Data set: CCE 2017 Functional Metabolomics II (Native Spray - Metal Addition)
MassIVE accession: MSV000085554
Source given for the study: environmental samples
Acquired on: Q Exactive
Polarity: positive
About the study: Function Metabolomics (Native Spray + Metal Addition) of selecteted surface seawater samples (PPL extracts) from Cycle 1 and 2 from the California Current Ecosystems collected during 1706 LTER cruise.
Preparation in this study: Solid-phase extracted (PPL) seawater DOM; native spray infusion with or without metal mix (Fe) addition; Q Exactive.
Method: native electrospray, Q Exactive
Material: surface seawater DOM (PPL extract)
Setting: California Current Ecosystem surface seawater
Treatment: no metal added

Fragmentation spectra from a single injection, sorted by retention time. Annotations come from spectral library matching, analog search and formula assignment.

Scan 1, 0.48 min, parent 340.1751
80.0500 6 C5H6N+
88.0399 34 C3H6NO2+
95.0861 17 C7H11+
102.0556 6 C4H8NO2+
119.0856 5 C9H11+
126.0553 5 C6H8NO2+
152.0702 5 C8H10NO2+
161.0963 7 C11H13O+
175.1120 12 C12H15O+
191.1071 5 C12H15O2+
202.1231 11 C13H16NO+
203.1069 11 C13H15O2+
220.1333 6 C13H18NO2+
230.1171 5
234.1488 6 C14H20NO2+
248.1274 9
262.1434 9
280.1545 43 C15H22NO4+
308.1503 6 C16H22NO5+
322.2491 7
323.1521 6
340.1758 100 precursor
What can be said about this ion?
C17H26NO6+; most likely C17H25NO6 as [M+H]+. No structure assigned. Class: Carboxylic acids and derivatives.

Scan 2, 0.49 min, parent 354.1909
80.0501 15 C5H6N+
88.0399 29 C3H6NO2+
88.0763 6 C4H10NO+
95.0861 25 C7H11+
140.0708 9 C7H10NO2+
155.1068 8 C9H15O2+
157.1015 5 C12H13+
161.0958 5 C11H13O+
166.0862 8 C9H12NO2+
175.1121 9 C12H15O+
202.1227 16 C13H16NO+
203.1068 11 C13H15O2+
205.1228 6 C13H17O2+
217.1223 6 C14H17O2+
230.1179 7
234.1482 9
262.1441 17 C15H20NO3+
294.1702 58 C16H24NO4+
319.1547 7 C18H23O5+
322.1631 7
337.1654 9 C18H25O6+
354.1912 100 precursor
What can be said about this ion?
Composition C18H28NO6+; not identified further.

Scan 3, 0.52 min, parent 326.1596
80.0502 11 C5H6N+
88.0396 24 C3H6NO2+
88.0763 11 C4H10NO+
95.0860 11 C7H11+
152.0704 10 C8H10NO2+
155.1067 11 C9H15O2+
161.0966 12 C11H13O+
202.1231 13 C13H16NO+
203.1060 12
220.1339 11 C13H18NO2+
245.1175 14 C15H17O3+
248.1291 12 C14H18NO3+
263.1277 17 C15H19O4+
266.1387 44 C14H20NO4+
280.1547 11 C15H22NO4+
291.1230 26 C16H19O5+
291.1588 19
308.1506 16 C16H22NO5+
309.1349 41 C16H21O6+
309.1704 22
312.1754 14
326.1601 100 precursor
Which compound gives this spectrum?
Composition C16H24NO6+; not identified further.

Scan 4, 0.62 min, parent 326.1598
80.0501 13 C5H6N+
88.0398 8 C3H6NO2+
95.0860 21 C7H11+
119.0858 7 C9H11+
133.1013 10
140.0706 6 C7H10NO2+
161.0961 13 C11H13O+
166.0862 6 C9H12NO2+
175.1118 18 C12H15O+
193.1226 7 C12H17O2+
202.1227 15 C13H16NO+
203.1067 16 C13H15O2+
207.1380 7 C13H19O2+
220.1330 9 C13H18NO2+
230.1176 8 C14H16NO2+
248.1281 15 C14H18NO3+
262.1437 11 C15H20NO3+
266.1386 10 C14H20NO4+
280.1544 66 C15H22NO4+
294.1337 6 C15H20NO5+
308.1494 8 C16H22NO5+
326.1599 100 precursor
Identity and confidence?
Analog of 3-Pyrrolidineacetic acid, 2-carboxy-4-[(1Z,3E,5R)-5-carboxy-1-methyl-1,3-hexadien-1-yl]-, (2S,3S,4S)- (CC(=CC=CC(C)C(=O)O)C1CNC(C(=O)O)C1CC(=O)O); mass difference +14.0157, +CH2. That gives C16H23NO6 ([M+H]+). Suggests one more CH2 (methylated form or homolog). The link is tentative.

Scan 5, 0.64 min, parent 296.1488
105.0703 4 C8H9+
124.0763 2 C7H10NO+
132.0812 4 C9H10N+
133.0653 3 C9H9O+
149.0963 12 C10H13O+
160.0755 4 C10H10NO+
165.0910 14 C10H13O2+
178.0865 5 C10H12NO2+
191.1068 8 C12H15O2+
192.1017 7 C11H14NO2+
208.1331 7 C12H18NO2+
218.1179 3 C13H16NO2+
223.1336 3 C13H19O3+
224.0915 5 C11H14NO4+
232.1334 3 C14H18NO2+
236.1292 3 C13H18NO3+
238.1070 10
250.1437 24 C14H20NO3+
254.1392 2 C13H20NO4+
278.1039 3
278.1410 2
296.1497 100 precursor
Annotation?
C15H22NO5+; most likely C15H21NO5 as [M+H]+. No structure assigned.

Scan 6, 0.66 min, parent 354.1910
80.0501 14 C5H6N+
88.0399 29 C3H6NO2+
95.0860 22 C7H11+
102.0553 6 C4H8NO2+
119.0859 7 C9H11+
155.1071 7 C9H15O2+
161.0962 8 C11H13O+
166.0860 11 C9H12NO2+
175.1116 11 C12H15O+
185.0964 5 C13H13O+
202.1229 14 C13H16NO+
203.1075 13 C13H15O2+
205.1224 6 C13H17O2+
230.1178 7
234.1490 12 C14H20NO2+
262.1429 13
291.1241 6 C16H19O5+
294.1699 63 C16H24NO4+
319.1188 7
319.1557 6 C18H23O5+
337.1295 10
354.1920 100 precursor
What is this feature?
C18H28NO6+; most likely C18H27NO6 as [M+H]+. No structure assigned.
Structure candidates for C18H27NO6 [M+H]+, most likely first: COC(=O)CC1C(C(C)=CC=CC(C)C(=O)OC)CNC1C(=O)OC (in silico): 14%; not listed: 86%

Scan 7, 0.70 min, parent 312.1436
80.0500 8 C5H6N+
88.0399 8 C3H6NO2+
95.0860 11 C7H11+
119.0858 5 C9H11+
126.0550 8 C6H8NO2+
133.1013 8
152.0707 8 C8H10NO2+
157.1015 4 C12H13+
161.0961 16 C11H13O+
175.1117 9 C12H15O+
191.1064 6 C12H15O2+
193.1224 15 C12H17O2+
198.0760 7 C9H12NO4+
202.1227 11 C13H16NO+
203.1067 9 C13H15O2+
220.1332 15 C13H18NO2+
230.1176 5 C14H16NO2+
248.1280 23 C14H18NO3+
266.1386 73 C14H20NO4+
276.1221 3
294.1336 12 C15H20NO5+
312.1440 100 precursor
What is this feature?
[M+H]+, C15H21NO6, CC(=CC=CC(C)C(=O)O)C1CNC(C(=O)O)C1CC(=O)O, 3-Pyrrolidineacetic acid, 2-carboxy-4-[(1Z,3E,5R)-5-carboxy-1-methyl-1,3-hexadien-1-yl]-, (2S,3S,4S)- [level 2]. Compound class: Organic acids and derivatives > Carboxylic acids and derivatives.

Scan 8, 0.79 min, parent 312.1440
80.0501 8 C5H6N+
88.0400 7 C3H6NO2+
95.0860 12 C7H11+
119.0858 5 C9H11+
126.0550 7 C6H8NO2+
133.1011 7
152.0705 8 C8H10NO2+
157.1011 3 C12H13+
161.0961 16 C11H13O+
175.1118 10 C12H15O+
191.1066 6 C12H15O2+
193.1222 17 C12H17O2+
198.0762 7 C9H12NO4+
202.1224 10 C13H16NO+
203.1068 10 C13H15O2+
220.1334 17 C13H18NO2+
230.1174 7 C14H16NO2+
248.1281 22 C14H18NO3+
266.1385 76 C14H20NO4+
276.1233 4 C15H18NO4+
294.1339 13 C15H20NO5+
312.1442 100 precursor
Best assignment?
3-Pyrrolidineacetic acid, 2-carboxy-4-[(1Z,3E,5R)-5-carboxy-1-methyl-1,3-hexadien-1-yl]-, (2S,3S,4S)-, C15H21NO6, [M+H]+, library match (level 2). SMILES CC(=CC=CC(C)C(=O)O)C1CNC(C(=O)O)C1CC(=O)O

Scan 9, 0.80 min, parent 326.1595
80.0501 11 C5H6N+
88.0399 7 C3H6NO2+
95.0860 21 C7H11+
119.0857 8 C9H11+
133.1014 8
145.1013 5
147.1170 8 C11H15+
161.0959 15 C11H13O+
175.1118 17 C12H15O+
193.1227 8 C12H17O2+
202.1226 13 C13H16NO+
203.1070 19 C13H15O2+
207.1376 5 C13H19O2+
220.1329 9 C13H18NO2+
230.1186 8 C14H16NO2+
248.1275 15
262.1442 7 C15H20NO3+
266.1387 12 C14H20NO4+
280.1543 58 C15H22NO4+
294.1335 6 C15H20NO5+
308.1507 9 C16H22NO5+
326.1599 100 precursor
Identity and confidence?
Level 3: related to the [M+H]+ ion of 3-Pyrrolidineacetic acid, 2-carboxy-4-[(1Z,3E,5R)-5-carboxy-1-methyl-1,3-hexadien-1-yl]-, (2S,3S,4S)-, CC(=CC=CC(C)C(=O)O)C1CNC(C(=O)O)C1CC(=O)O, with +CH2 (+14.0157 Da). Ion C16H24NO6+, neutral C16H23NO6. Reads as one more CH2 (methylated form or homolog). Treat the relationship as a lead only.

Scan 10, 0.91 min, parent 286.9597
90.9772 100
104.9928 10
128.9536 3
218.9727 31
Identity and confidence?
Unassigned.

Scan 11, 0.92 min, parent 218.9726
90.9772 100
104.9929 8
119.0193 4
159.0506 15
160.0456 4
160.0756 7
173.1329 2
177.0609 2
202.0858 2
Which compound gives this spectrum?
Not annotated.

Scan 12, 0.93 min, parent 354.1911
80.0501 20 C5H6N+
88.0399 39 C3H6NO2+
95.0860 30 C7H11+
102.0553 6 C4H8NO2+
119.0858 7 C9H11+
140.0706 11 C7H10NO2+
155.1067 8 C9H15O2+
157.1012 7 C12H13+
161.0961 8 C11H13O+
166.0863 12 C9H12NO2+
174.1278 5 C12H16N+
175.1118 13 C12H15O+
202.1226 21 C13H16NO+
203.1066 13 C13H15O2+
205.1224 8 C13H17O2+
207.1383 6 C13H19O2+
230.1174 10
234.1487 18 C14H20NO2+
262.1437 22 C15H20NO3+
294.1698 72 C16H24NO4+
322.1650 7 C17H24NO5+
354.1911 100 precursor
Best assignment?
C18H28NO6+; most likely C18H27NO6 as [M+H]+. No structure assigned.
Structure candidates for C18H27NO6 [M+H]+, most likely first: COC(=O)CC1C(C(C)=CC=CC(C)C(=O)OC)CNC1C(=O)OC (in silico): 14%; not listed: 86%

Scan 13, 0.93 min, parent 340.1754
80.0501 12 C5H6N+
88.0398 32 C3H6NO2+
95.0860 25 C7H11+
102.0554 6 C4H8NO2+
119.0857 7 C9H11+
133.1012 6
157.1012 6 C12H13+
161.0961 9 C11H13O+
166.0862 6 C9H12NO2+
175.1118 16 C12H15O+
202.1226 20 C13H16NO+
203.1066 16 C13H15O2+
207.1381 6 C13H19O2+
220.1331 6 C13H18NO2+
230.1175 9 C14H16NO2+
234.1487 10 C14H20NO2+
248.1279 10 C14H18NO3+
262.1436 14 C15H20NO3+
280.1542 42 C15H22NO4+
294.1698 19 C16H24NO4+
308.1492 6 C16H22NO5+
340.1756 100 precursor
Annotation?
C17H26NO6+; most likely C17H25NO6 as [M+H]+. No structure assigned. Class: Carboxylic acids and derivatives.

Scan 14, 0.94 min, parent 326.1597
80.0501 13 C5H6N+
88.0399 10 C3H6NO2+
95.0860 24 C7H11+
119.0857 8 C9H11+
133.1012 9
152.0707 6 C8H10NO2+
161.0961 14 C11H13O+
175.1118 20 C12H15O+
193.1224 10 C12H17O2+
202.1226 18 C13H16NO+
203.1066 17 C13H15O2+
207.1380 7 C13H19O2+
220.1331 10 C13H18NO2+
230.1175 10 C14H16NO2+
234.1487 6 C14H20NO2+
248.1280 17 C14H18NO3+
262.1438 9 C15H20NO3+
266.1385 15 C14H20NO4+
280.1542 59 C15H22NO4+
294.1334 7
308.1493 8 C16H22NO5+
326.1598 100 precursor
What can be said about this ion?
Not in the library, but it fragments like 3-Pyrrolidineacetic acid, 2-carboxy-4-[(1Z,3E,5R)-5-carboxy-1-methyl-1,3-hexadien-1-yl]-, (2S,3S,4S)- (CC(=CC=CC(C)C(=O)O)C1CNC(C(=O)O)C1CC(=O)O) offset by +14.0157 = +CH2. Likely C16H23NO6, observed as [M+H]+. Probably one more CH2 (methylated form or homolog); the site is not known. The link is tentative.

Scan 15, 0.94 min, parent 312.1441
80.0501 12 C5H6N+
88.0398 9 C3H6NO2+
95.0860 16 C7H11+
119.0858 5 C9H11+
126.0551 8 C6H8NO2+
133.1013 10
145.1011 4
152.0706 10 C8H10NO2+
157.1012 5 C12H13+
161.0961 20 C11H13O+
175.1118 11 C12H15O+
191.1067 7 C12H15O2+
193.1224 18 C12H17O2+
198.0761 8 C9H12NO4+
202.1226 13 C13H16NO+
203.1066 10 C13H15O2+
220.1331 19 C13H18NO2+
230.1175 7 C14H16NO2+
248.1280 27 C14H18NO3+
266.1386 83 C14H20NO4+
294.1334 12
312.1441 100 precursor
Identity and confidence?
Putatively 3-Pyrrolidineacetic acid, 2-carboxy-4-[(1Z,3E,5R)-5-carboxy-1-methyl-1,3-hexadien-1-yl]-, (2S,3S,4S)- (C15H21NO6, [M+H]+): C1(CC(=O)O)C(C(C)=CC=CC(C)C(=O)O)CNC1C(=O)O. Class: Organic acids and derivatives / Carboxylic acids and derivatives.

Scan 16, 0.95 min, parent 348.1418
95.0860 1 C7H11+
113.0601 5 C6H9O2+
119.0858 1 C9H11+
124.1122 1 C8H14N+
138.0528 1 C5H9NNaO2+
145.1013 1
189.0906 1 C12H13O2+
203.1045 1 C11H16NaO2+
244.1321 1 C13H19NNaO2+
267.1227 1 C14H19O5+
286.1408 1
295.1179 1 C15H19O6+
302.1381 2 C15H21NNaO4+
304.1523 4 C15H23NNaO4+
313.1291 1
316.1589 1
316.1917 4
330.1385 1
330.1798 1
330.2076 1
331.1544 1
348.1425 100 precursor
Best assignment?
C16H23NNaO6+; most likely C16H23NO6 as [M+Na]+. No structure assigned.

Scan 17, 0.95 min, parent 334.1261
81.0705 1 C6H9+
95.0861 1 C7H11+
107.0858 1 C8H11+
121.1015 1
176.1439 1 C12H18N+
225.0612 1
227.0399 1
235.0972 1 C13H15O4+
253.1051 1 C11H18NaO5+
272.1251 1
288.1215 2 C14H19NNaO4+
290.1363 3 C14H21NNaO4+
299.1133 1
302.1750 1
316.1189 1
316.1562 2
316.1912 1
316.2281 1
317.1750 1
334.1266 100 precursor
Which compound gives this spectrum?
C15H21NNaO6+; most likely C15H21NO6 as [M+Na]+. No structure assigned.
Structure candidates for C15H21NO6 [M+Na]+, most likely first: Domoic acid, CC(=CC=CC(C)C(=O)O)C1CNC(C(=O)O)C1CC(=O)O: 28%; not listed: 72%

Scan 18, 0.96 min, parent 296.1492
88.0399 5 C3H6NO2+
105.0703 4 C8H9+
107.0859 3 C8H11+
132.0808 4 C9H10N+
149.0962 13 C10H13O+
160.0755 3 C10H10NO+
165.0910 13 C10H13O2+
178.0862 6 C10H12NO2+
190.1226 3 C12H16NO+
191.1066 8 C12H15O2+
192.1018 7 C11H14NO2+
208.1333 8 C12H18NO2+
218.1171 2
223.1329 3 C13H19O3+
224.0915 3 C11H14NO4+
232.1332 3 C14H18NO2+
236.1284 3 C13H18NO3+
238.1073 11 C12H16NO4+
250.1437 23 C14H20NO3+
254.1388 4 C13H20NO4+
278.1396 3 C15H20NO4+
296.1496 100 precursor
Annotation?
C15H22NO5+; most likely C15H21NO5 as [M+H]+. No structure assigned.

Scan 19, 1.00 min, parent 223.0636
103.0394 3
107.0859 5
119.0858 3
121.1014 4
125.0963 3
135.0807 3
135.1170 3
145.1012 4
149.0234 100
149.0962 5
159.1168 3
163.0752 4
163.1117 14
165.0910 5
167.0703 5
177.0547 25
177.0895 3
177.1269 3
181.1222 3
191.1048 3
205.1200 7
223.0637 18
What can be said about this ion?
Not annotated.

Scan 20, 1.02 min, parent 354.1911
80.0501 16 C5H6N+
88.0398 33 C3H6NO2+
95.0860 24 C7H11+
102.0554 5 C4H8NO2+
119.0857 5 C9H11+
140.0706 9 C7H10NO2+
155.1066 7 C9H15O2+
157.1012 6 C12H13+
161.0960 7 C11H13O+
166.0863 10 C9H12NO2+
175.1117 10 C12H15O+
202.1226 18 C13H16NO+
203.1066 13 C13H15O2+
205.1223 8 C13H17O2+
207.1381 6 C13H19O2+
230.1174 8
234.1487 15 C14H20NO2+
235.1327 4 C14H19O3+
262.1436 19 C15H20NO3+
294.1698 64 C16H24NO4+
322.1649 7 C17H24NO5+
354.1911 100 precursor
What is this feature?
C18H28NO6+; most likely C18H27NO6 as [M+H]+. No structure assigned.
Structure candidates for C18H27NO6 [M+H]+, most likely first: COC(=O)CC1C(C(C)=CC=CC(C)C(=O)OC)CNC1C(=O)OC (in silico): 14%; not listed: 86%

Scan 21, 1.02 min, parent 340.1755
80.0501 11 C5H6N+
88.0399 25 C3H6NO2+
95.0860 26 C7H11+
119.0858 7 C9H11+
133.1013 7
155.1066 6
157.1012 6 C12H13+
161.0961 10 C11H13O+
166.0861 7 C9H12NO2+
175.1118 20 C12H15O+
202.1226 18 C13H16NO+
203.1066 19 C13H15O2+
205.1223 6 C13H17O2+
207.1380 8
230.1174 10 C14H16NO2+
234.1488 11
248.1279 9 C14H18NO3+
262.1436 15
280.1543 36
294.1698 32 C16H24NO4+
308.1492 7
340.1755 100 precursor
Identity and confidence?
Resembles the [M+H]+ spectrum of 3-Pyrrolidineacetic acid, 2-carboxy-4-[(1Z,3E,5R)-5-carboxy-1-methyl-1,3-hexadien-1-yl]-, (2S,3S,4S)- (CC(=CC=CC(C)C(=O)O)C1CNC(C(=O)O)C1CC(=O)O, m/z 312.1442); the precursor differs by +C2H4. Likely C17H25NO6, observed as [M+H]+. The link is tentative.

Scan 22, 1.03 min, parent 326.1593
80.0501 13 C5H6N+
88.0399 8 C3H6NO2+
95.0860 23 C7H11+
119.0858 7 C9H11+
133.1013 9
161.0961 13 C11H13O+
166.0863 6 C9H12NO2+
175.1118 20 C12H15O+
193.1225 9 C12H17O2+
202.1226 16 C13H16NO+
203.1066 18 C13H15O2+
207.1381 7 C13H19O2+
220.1330 9 C13H18NO2+
230.1175 9 C14H16NO2+
234.1487 7 C14H20NO2+
248.1280 16 C14H18NO3+
262.1436 9 C15H20NO3+
266.1386 12 C14H20NO4+
280.1543 60 C15H22NO4+
294.1339 8 C15H20NO5+
308.1491 8 C16H22NO5+
326.1599 100 precursor
Best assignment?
Level 3: related to the [M+H]+ ion of 3-Pyrrolidineacetic acid, 2-carboxy-4-[(1Z,3E,5R)-5-carboxy-1-methyl-1,3-hexadien-1-yl]-, (2S,3S,4S)-, CC(=CC=CC(C)C(=O)O)C1CNC(C(=O)O)C1CC(=O)O, with +CH2 (+14.0157 Da). That gives C16H23NO6 ([M+H]+). Probably one more CH2 (methylated form or homolog); the site is not known. Treat the relationship as a lead only.

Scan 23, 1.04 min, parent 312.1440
80.0501 10 C5H6N+
88.0398 8 C3H6NO2+
95.0860 13 C7H11+
119.0857 6 C9H11+
126.0551 8 C6H8NO2+
133.1012 9
152.0706 10 C8H10NO2+
161.0961 20 C11H13O+
175.1117 10 C12H15O+
191.1066 7 C12H15O2+
193.1224 15 C12H17O2+
198.0760 7 C9H12NO4+
202.1226 12 C13H16NO+
203.1066 11 C13H15O2+
220.1331 16 C13H18NO2+
230.1173 7 C14H16NO2+
248.1280 26 C14H18NO3+
266.1385 77 C14H20NO4+
277.1434 5
294.1335 12 C15H20NO5+
295.1542 5
312.1442 100 precursor
Best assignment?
C15H21NO6, seen as [M+H]+. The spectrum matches 3-Pyrrolidineacetic acid, 2-carboxy-4-[(1Z,3E,5R)-5-carboxy-1-methyl-1,3-hexadien-1-yl]-, (2S,3S,4S)-, CC(=CC=CC(C)C(=O)O)C1CNC(C(=O)O)C1CC(=O)O (MSI level 2).

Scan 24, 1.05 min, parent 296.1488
105.0702 4 C8H9+
132.0809 4 C9H10N+
149.0961 12 C10H13O+
160.0755 3 C10H10NO+
165.0910 14 C10H13O2+
178.0861 6 C10H12NO2+
190.1221 3
191.1066 9 C12H15O2+
192.1017 8 C11H14NO2+
208.1332 8 C12H18NO2+
223.1333 3 C13H19O3+
224.0915 4 C11H14NO4+
232.1330 3 C14H18NO2+
236.1278 3
238.1073 10 C12H16NO4+
250.1437 23 C14H20NO3+
254.1385 4 C13H20NO4+
264.1245 3 C14H18NO4+
278.1401 3 C15H20NO4+
279.1238 4 C15H19O5+
279.1592 3
296.1493 100 precursor
Identity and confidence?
C15H22NO5+; most likely C15H21NO5 as [M+H]+. No structure assigned.

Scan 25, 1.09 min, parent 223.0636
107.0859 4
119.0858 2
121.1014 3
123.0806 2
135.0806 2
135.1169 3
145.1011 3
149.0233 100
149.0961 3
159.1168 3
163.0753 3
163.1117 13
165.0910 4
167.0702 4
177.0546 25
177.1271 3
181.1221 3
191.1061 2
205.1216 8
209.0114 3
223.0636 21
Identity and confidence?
Unassigned.
